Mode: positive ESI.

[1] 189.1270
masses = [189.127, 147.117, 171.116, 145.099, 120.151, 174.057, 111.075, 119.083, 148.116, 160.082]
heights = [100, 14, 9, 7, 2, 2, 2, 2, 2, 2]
annotation = ["C13H17O+ precursor", "C11H15+ (loss of C2H2O)", "C13H15+ (loss of H2O)", "", "", "", "", "", "", ""]
Result: Ion formula C13H17O+; adduct and structure open. Observed at 2.2 min.
Chance of each structure for C13H16O [M+H]+: 3-methyldodeca-2,4,6,8,10-pentaenal, CC=CC=CC=CC=CC(C)=CC=O, p=0.05 | 4-(2,3,4-trimethylphenyl)but-3-en-2-one, CC(=O)C=Cc1ccc(C)c(C)c1C, p=0.05 | 4-(2,3,5-trimethylphenyl)but-3-en-2-one, CC(=O)C=Cc1cc(C)cc(C)c1C, p=0.04 | something else, p=0.86

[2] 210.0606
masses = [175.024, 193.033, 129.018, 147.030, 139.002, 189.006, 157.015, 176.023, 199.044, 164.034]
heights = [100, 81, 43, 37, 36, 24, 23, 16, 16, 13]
annotation = ["C6H7O6+ (loss of H2O + NH3)", "C6H9O7+ (loss of NH3)", "C5H5O4+ (loss of CH7NO3)", "C5H7O5+ (loss of CH5NO2)", "", "", "", "", "", ""]
Result: Ion formula C6H12NO7+; adduct and structure open. Observed at 0.4 min.

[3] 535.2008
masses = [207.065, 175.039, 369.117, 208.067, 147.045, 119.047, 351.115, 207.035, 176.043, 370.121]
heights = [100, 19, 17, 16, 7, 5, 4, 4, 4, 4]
annotation = ["C11H11O4+", "C10H7O3+", "C17H21O9+", "", "C9H7O2+", "", "C10H23O13+", "", "", ""]
Result: Ion C23H35O14+, likely [M+H]+ of C23H34O14; structure open. Observed at 2.0 min.
Chance of each structure for C23H34O14 [M+H]+: COc1cc(C=CC(=O)OCC2OC(OCC(O)C(O)C(O)C(C)O)C(O)C(O)C2O)cc(OC)c1O (in silico), p=0.20 | something else, p=0.80

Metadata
Source: Citrus sinensis
Mass spectrometer: maXis 4G
Preparation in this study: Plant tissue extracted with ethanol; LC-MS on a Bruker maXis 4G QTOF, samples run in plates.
Strain: Ruby Red
Health: Survivor
Material: Leaf
Genotype: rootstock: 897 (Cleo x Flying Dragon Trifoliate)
Hlb disease rating: 2.5
Title: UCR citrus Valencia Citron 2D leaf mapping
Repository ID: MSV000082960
